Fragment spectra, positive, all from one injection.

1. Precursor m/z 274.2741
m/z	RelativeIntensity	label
57.0705	229	C4H9+
59.0497	94	C3H7O+
69.0703	53	C5H9+
71.0860	135	C5H11+
80.9481	152
85.1015	87	C6H13+
88.0759	75	C4H10NO+
89.0599	118
90.9767	104
91.8888	70
107.0706	62
239.1284	66
241.2230	56
274.2743	1000	precursor
Interpretation: Composition C16H36NO2+; not identified further. Estimated probability 1.00. Elutes at 6.1 min.

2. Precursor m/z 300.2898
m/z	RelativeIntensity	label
57.0704	79	C4H9+
62.0605	1000	C2H8NO+
71.0858	47	C5H11+
80.9479	35
81.0700	33	C6H9+
85.1013	37	C6H13+
95.0856	40	C7H11+
96.9219	39
109.1014	47	C8H13+
282.2791	34	C18H36NO+
283.2632	131	C18H35O2+
284.2665	30
300.2898	147	precursor
Interpretation: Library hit: Palmitoylethanolamide; C18H37NO2; [M+H]+; CCCCCCCCCCCCCCCC(=O)NCCO. Lipid shorthand: NAE 16:0. Chain isomers are possible. (Organic acids and derivatives / Carboximidic acids and derivatives). Elutes at 6.2 min.

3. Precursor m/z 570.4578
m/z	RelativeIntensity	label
87.0443	42	C4H7O2+
89.0598	1000	C4H9O2+
90.0631	48
133.0863	554	C6H13O3+
134.0897	52
177.1125	112	C8H17O4+
371.2272	114	C16H35O9+
Interpretation: Ion C29H64NO9+, likely [M+NH4]+ of C29H60O9; structure open. Likely class: Organooxygen compounds. Estimated probability 0.96. Elutes at 6.2 min.
Chance of each structure for C29H60O9 [M+NH4]+: CCCCCCCCCCCC(C)OCCOCCOCCOCCOCCOCCOCCOCCO 0.26; CCCCCCCCCCCCCOCCOCCOCCOCCOCCOCCOCCOCCO 0.14; CCCCCCCCCCC(CC)OCCOCCOCCOCCOCCOCCOCCOCCO (in silico) 0.04; CCCCCCC(CCCCCC)OCCOCCOCCOCCOCCOCCOCCOCCO (in silico) 0.03; other 0.53

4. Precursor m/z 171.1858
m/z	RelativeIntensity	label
72.0446	60
72.0811	86	C4H10N+
86.0966	50	C5H12N+
89.0710	102
100.1121	1000	C6H14N+
101.1156	52
128.1435	75	C8H18N+
130.0613	47
149.9408	30
171.1854	56	precursor
Interpretation: Ion C10H23N2+, likely [M+H]+ of C10H22N2; structure open. Estimated probability 0.90. Elutes at 6.2 min.

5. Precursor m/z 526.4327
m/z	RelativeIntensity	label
89.0598	1000
90.0632	47
133.0862	731
177.1124	120
327.2016	236	C14H31O8+
328.2049	50
Interpretation: Ion C27H60NO8+, likely [M+NH4]+ of C27H56O8; structure open. Likely class: Organooxygen compounds. Estimated probability 0.99. Elutes at 6.2 min.
Chance of each structure for C27H56O8 [M+NH4]+: CCCCCCCCCCCCCOCCOCCOCCOCCOCCOCCOCCO 0.19; CCCCCCCCCCCC(C)OCCOCCOCCOCCOCCOCCOCCO (in silico) 0.10; other 0.71

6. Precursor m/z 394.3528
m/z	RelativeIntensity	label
89.0598	1000
90.0631	53
107.0704	71	C4H11O3+
133.0863	478
151.0966	81	C6H15O4+
177.1123	70
195.1233	946	C8H19O5+
196.1267	89
Interpretation: Ion C21H48NO5+, likely [M+NH4]+ of C21H44O5; structure open. Likely class: Organooxygen compounds. Estimated probability 0.98. Elutes at 6.3 min.
Chance of each structure for C21H44O5 [M+NH4]+: 2-[2-[2-(2-tridecoxyethoxy)ethoxy]ethoxy]ethanol, CCCCCCCCCCCCCOCCOCCOCCOCCO 0.13; 2-[2-[2-(2-tridecan-7-yloxyethoxy)ethoxy]ethoxy]ethanol, CCCCCCC(CCCCCC)OCCOCCOCCOCCO 0.06; CCCCCCCCCCCC(C)OCCOCCOCCOCCO (in silico) 0.04; other 0.77

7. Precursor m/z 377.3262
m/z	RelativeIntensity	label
57.0705	49	C4H9+
57.0730	36
61.0594	37
71.0858	51	C5H11+
85.0649	67	C5H9O+
89.0598	1000
90.0632	46
90.9767	71
93.0701	44	C7H9+
107.0703	90	C4H11O3+
133.0863	376
151.0966	174	C6H15O4+
163.1030	42
184.8893	96
195.1234	438	C8H19O5+
196.1269	68
242.8477	75
264.8857	50
Interpretation: Ion C21H45O5+, likely [M+H]+ of C21H44O5; structure open. Likely class: Organooxygen compounds. Estimated probability 0.97. Elutes at 6.3 min.
Chance of each structure for C21H44O5 [M+H]+: 2-[2-[2-(2-tridecoxyethoxy)ethoxy]ethoxy]ethanol, CCCCCCCCCCCCCOCCOCCOCCOCCO 0.46; 2-[2-[2-[2-(11-methyldodecoxy)ethoxy]ethoxy]ethoxy]ethanol, CC(C)CCCCCCCCCCOCCOCCOCCOCCO 0.03; other 0.51

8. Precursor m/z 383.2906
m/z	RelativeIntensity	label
71.0858	82	C5H11+
74.0967	55	C4H12N+
81.0699	34
109.1016	37
121.1015	174	C9H13+
128.1073	40
134.0966	81	C9H12N+
148.1126	69	C10H14N+
149.0963	160	C10H13O+
166.1229	93	C10H16NO+
167.1069	111	C10H15O2+
176.1071	234	C11H14NO+
194.1181	1000	C11H16NO2+
195.1215	76
212.1286	441	C11H18NO3+
273.2220	33
317.2051	68
324.2536	62	C19H34NO3+
Interpretation: Ion C21H39N2O4+, likely [M+NH4]+ of C21H35NO4; structure open. Estimated probability 0.96. Elutes at 6.3 min.

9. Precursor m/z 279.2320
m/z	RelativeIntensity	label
67.0546	703	C5H7+
69.0702	94	C5H9+
81.0701	1000	C6H9+
82.0733	71
83.0857	69	C6H11+
90.9767	82
93.0700	79	C7H9+
95.0856	817	C7H11+
96.0889	69
107.0856	67	C8H11+
109.1014	512	C8H13+
121.1014	76	C9H13+
123.1171	385	C9H15+
135.1171	61	C10H15+
137.1328	116	C10H17+
149.0235	130
225.1022	68
279.2323	306	precursor
Interpretation: Composition C18H31O2+; not identified further. Likely class: Fatty Acyls. Estimated probability 1.00. Elutes at 6.3 min.

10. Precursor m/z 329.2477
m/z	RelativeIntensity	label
67.0546	214	C5H7+
79.0544	215	C6H7+
81.0700	364	C6H9+
91.0543	269	C7H7+
93.0699	291	C7H9+
95.0856	329	C7H11+
107.0857	293	C8H11+
117.0701	205	C9H9+
119.0858	277	C9H11+
121.1014	330	C9H13+
131.0858	325	C10H11+
133.1014	333	C10H13+
135.1171	280	C10H15+
145.1015	233	C11H13+
147.1169	218	C11H15+
161.1326	247	C12H17+
175.1485	234	C13H19+
329.2476	1000	precursor
Interpretation: Composition C22H33O2+; not identified further. Likely class: Fatty Acyls. Estimated probability 1.00. Elutes at 6.5 min.

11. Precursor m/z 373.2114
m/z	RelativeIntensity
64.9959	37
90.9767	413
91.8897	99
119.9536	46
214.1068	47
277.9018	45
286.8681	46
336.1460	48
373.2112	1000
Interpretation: Unassigned. Elutes at 6.5 min.

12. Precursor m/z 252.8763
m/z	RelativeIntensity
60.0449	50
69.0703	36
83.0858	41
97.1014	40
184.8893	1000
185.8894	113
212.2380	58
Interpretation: Unknown. Elutes at 6.6 min.

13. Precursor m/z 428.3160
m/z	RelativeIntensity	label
67.0546	40	C5H7+
81.0701	46	C6H9+
95.0856	36	C7H11+
120.0810	1000	C8H10N+
121.0844	103
166.0864	686	C9H12NO2+
167.0898	56
Interpretation: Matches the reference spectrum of FA 18:2 amide of phenylalanine: C27H41NO3, ion [M+H]+. Double-bond position and branching are not determined. (N-acyl amide). Elutes at 6.6 min.

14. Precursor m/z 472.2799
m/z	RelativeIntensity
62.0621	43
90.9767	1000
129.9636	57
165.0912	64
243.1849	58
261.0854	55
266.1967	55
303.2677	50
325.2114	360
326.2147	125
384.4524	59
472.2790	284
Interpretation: Unassigned. Elutes at 6.7 min.

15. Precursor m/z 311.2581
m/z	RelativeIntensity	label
57.0704	303	C4H9+
67.0546	527	C5H7+
69.0702	747	C5H9+
71.0859	271	C5H11+
81.0701	796	C6H9+
83.0857	426	C6H11+
93.0699	441	C7H9+
95.0856	731	C7H11+
107.0856	430	C8H11+
109.1014	455	C8H13+
121.1014	467	C9H13+
135.1171	491	C10H15+
153.1276	834	C10H17O+
183.1384	376	C11H19O2+
233.2263	247	C17H29+
261.2215	310	C18H29O+
279.2319	1000	C18H31O2+
280.2354	271
Interpretation: Composition C19H35O3+; not identified further. Likely class: Fatty Acyls. Estimated probability 1.00. Elutes at 6.7 min.

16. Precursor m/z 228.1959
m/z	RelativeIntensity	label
55.0547	240	C4H7+
67.0546	303	C5H7+
69.0702	240	C5H9+
81.0701	458	C6H9+
83.0857	413	C6H11+
93.0700	120	C7H9+
95.0856	1000	C7H11+
96.0889	100
97.1013	279	C7H13+
109.1014	585	C8H13+
111.0806	133	C7H11O+
119.0858	167	C9H11+
133.1015	190	C10H13+
147.1171	123	C11H15+
151.1483	102	C11H19+
175.1484	624	C13H19+
193.1592	229	C13H21O+
228.1960	119	precursor
Interpretation: Composition C13H26NO2+; not identified further. Likely class: Fatty Acyls. Estimated probability 1.00. Elutes at 6.9 min.

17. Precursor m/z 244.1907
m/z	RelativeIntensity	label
55.0548	256	C4H7+
67.0546	202	C5H7+
69.0702	348	C5H9+
81.0701	698	C6H9+
83.0857	698	C6H11+
93.0700	189	C7H9+
95.0856	440	C7H11+
97.0648	177	C6H9O+
97.1013	603	C7H13+
107.0857	349	C8H11+
107.9669	143
111.0806	173	C7H11O+
121.1015	423	C9H13+
162.9072	339
163.1482	893	C12H19+
180.1750	278	C12H22N+
181.1589	599	C12H21O+
226.1802	1000	C13H24NO2+
Interpretation: Composition C13H26NO3+; not identified further. Estimated probability 1.00. Elutes at 6.9 min.

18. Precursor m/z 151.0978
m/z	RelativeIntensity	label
68.0498	176	C4H6N+
69.0451	148	C3H5N2+
70.0655	140	C4H8N+
83.0605	180	C4H7N2+
88.0043	342
89.0598	182
95.0604	169	C5H7N2+
109.0762	282	C6H9N2+
110.0602	127
110.0715	711	C5H8N3+
111.0793	1000
111.0919	194	C6H11N2+
112.0870	449	C5H10N3+
122.0715	253	C6H8N3+
124.0873	222	C6H10N3+
134.0716	167	C7H8N3+
136.0872	141
151.0980	949	precursor
Interpretation: Composition C7H11N4+; not identified further. Estimated probability 0.99. Elutes at 7.0 min.

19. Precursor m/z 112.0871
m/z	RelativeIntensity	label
54.0344	85	C3H4N+
56.0500	33	C3H6N+
58.0656	70	C3H8N+
68.0498	66	C4H6N+
69.0450	51	C3H5N2+
70.0654	402	C4H8N+
71.0607	134	C3H7N2+
72.0811	22
83.0605	586	C4H7N2+
85.0761	98	C4H9N2+
88.0043	20
89.0021	49
94.0653	29
95.0604	171	C5H7N2+
96.0808	157
98.0071	26
110.0715	22
112.0871	1000	precursor
Interpretation: Composition C5H10N3+; not identified further. Estimated probability 1.00. Elutes at 7.1 min.

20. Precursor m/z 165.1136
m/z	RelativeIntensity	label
59.0609	32
83.0605	117	C4H7N2+
97.0761	43	C5H9N2+
107.0604	86	C6H7N2+
111.0919	47	C6H11N2+
122.0715	128	C6H8N3+
123.0667	31
123.0794	62
123.0918	51	C7H11N2+
124.0872	1000	C6H10N3+
125.0712	81
125.0825	387	C5H9N4+
148.0872	130	C8H10N3+
150.1026	38
165.1136	214	precursor
Interpretation: Composition C8H13N4+; not identified further. Estimated probability 1.00. Elutes at 7.2 min.

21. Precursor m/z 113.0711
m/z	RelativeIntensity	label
54.0343	120	C3H4N+
56.0500	113	C3H6N+
58.0656	112	C3H8N+
59.0609	35
60.0449	39
68.0498	60	C4H6N+
69.0450	70	C3H5N2+
70.0654	447	C4H8N+
71.0607	207	C3H7N2+
72.0447	37
72.0811	142
73.0763	67
83.0605	1000	C4H7N2+
85.0761	108	C4H9N2+
95.0604	248	C5H7N2+
96.0808	244
97.0761	111
113.0710	286	precursor
Interpretation: Ion C5H9N2O+, likely [M+H]+ of C5H8N2O; structure open. Estimated probability 0.77. Elutes at 7.2 min.

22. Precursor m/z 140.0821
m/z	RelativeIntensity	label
56.0500	70	C3H6N+
57.0452	65	C2H5N2+
58.0292	86	C2H4NO+
58.0656	54	C3H8N+
59.0608	92	C2H7N2+
70.0654	77	C4H8N+
74.0967	140
81.0448	67	C4H5N2+
95.0604	136	C5H7N2+
97.0761	77	C5H9N2+
98.0713	1000	C4H8N3+
98.0965	55
99.0553	153	C4H7N2O+
99.0917	98
100.0505	89	C3H6N3O+
116.9720	72
122.0714	444	C6H8N3+
140.0822	309	precursor
Interpretation: Ion C6H10N3O+, likely [M+H]+ of C6H9N3O; structure open. Likely class: Organonitrogen compounds. Estimated probability 0.95. Elutes at 7.2 min.

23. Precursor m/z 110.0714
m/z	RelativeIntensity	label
56.0500	21	C3H6N+
68.0498	138	C4H6N+
69.0451	276	C3H5N2+
70.0654	203	C4H8N+
71.0607	16	C3H7N2+
81.0449	20	C4H5N2+
82.0527	17
82.0653	20
83.0605	55	C4H7N2+
84.0809	17
87.0041	17
88.0043	60
93.0448	46	C5H5N2+
94.0651	25
95.0603	18
96.0682	15
97.0096	32
110.0714	1000	precursor
Interpretation: Composition C5H8N3+; not identified further. Estimated probability 1.00. Elutes at 7.2 min.

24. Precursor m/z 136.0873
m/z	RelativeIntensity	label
54.0343	62	C3H4N+
55.0296	71	C2H3N2+
55.0422	98
56.0500	120	C3H6N+
68.0498	172	C4H6N+
69.0450	69	C3H5N2+
83.0605	73	C4H7N2+
93.0448	120	C5H5N2+
94.0527	62	C5H6N2+•
95.0604	558	C5H7N2+
96.0557	370	C4H6N3+
96.0683	275
97.0761	72	C5H9N2+
109.0762	439	C6H9N2+
110.0714	103	C5H8N3+
111.0554	294
134.0716	94
136.0873	1000	precursor
Interpretation: Composition C7H10N3+; not identified further. Estimated probability 0.94. Elutes at 7.3 min.

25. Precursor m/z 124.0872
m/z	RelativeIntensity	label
54.0344	18	C3H4N+
56.0500	15	C3H6N+
59.0608	6
68.0498	15	C4H6N+
70.0654	6
81.0449	117	C4H5N2+
82.0527	84
83.0605	175	C4H7N2+
84.0445	22
84.0638	6
85.0761	6
95.0604	11	C5H7N2+
96.0682	10
97.0761	12	C5H9N2+
107.0605	35	C6H7N2+
109.0762	6
124.0872	1000	precursor
Interpretation: Composition C6H10N3+; not identified further. Estimated probability 1.00. Elutes at 7.3 min.

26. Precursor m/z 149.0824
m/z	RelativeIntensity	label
66.0342	51	C4H4N+
67.0294	1000	C3H3N2+
68.0498	34
107.0605	119	C6H7N2+
108.0557	76	C5H6N3+
108.0683	148	C6H8N2+•
109.0635	35
109.0762	107	C6H9N2+
110.0714	44
111.0793	53
122.0715	94	C6H8N3+
140.0821	32
149.0824	241	precursor
Interpretation: Composition C7H9N4+; not identified further. Estimated probability 1.00. Elutes at 7.4 min.

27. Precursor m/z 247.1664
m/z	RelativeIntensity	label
81.0701	37
107.9670	67
124.0872	1000	C6H10N3+
125.0906	80
137.0825	209	C6H9N4+
138.1035	32
148.0872	34
149.0827	32
161.0821	405	C8H9N4+
165.0775	37
165.1137	54	C8H13N4+
179.0930	330
189.1137	36
202.1097	35
205.1201	114	C9H13N6+
206.1403	31
220.1197	97
247.1671	45	precursor
Interpretation: Composition C12H19N6+; not identified further. Estimated probability 0.97. Elutes at 7.5 min.

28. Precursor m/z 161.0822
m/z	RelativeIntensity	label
54.0344	197	C3H4N+
68.0498	109	C4H6N+
79.0293	170	C4H3N2+
80.0371	181	C4H4N2+•
81.0449	213	C4H5N2+
82.0527	247
93.0448	189	C5H5N2+
95.0605	74	C5H7N2+
97.0761	69
120.0559	744	C6H6N3+
121.0636	1000	C6H7N3+•
122.0714	445	C6H8N3+
123.0793	208
134.0716	100	C7H8N3+
136.0873	161
138.0666	170
140.0822	68
161.0823	773	precursor
Interpretation: Composition C8H9N4+; not identified further. Estimated probability 1.00. Elutes at 7.6 min.

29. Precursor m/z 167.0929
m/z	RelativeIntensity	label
109.0762	34
124.0872	119	C6H10N3+
125.0825	1000	C5H9N4+
126.0858	60
150.1028	31
167.0930	103	precursor
Interpretation: Composition C7H11N4O+; not identified further. Estimated probability 0.98. Elutes at 7.6 min.

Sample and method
Sample origin: Mus musculus
MS platform: Q Exactive
Study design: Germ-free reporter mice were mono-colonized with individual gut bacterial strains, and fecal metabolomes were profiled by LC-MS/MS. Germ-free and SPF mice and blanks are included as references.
Treatment: mono-colonized with Fusobacterium mortiforum
Material: feces
Project: Mono-Colonized GF Reporter Mice
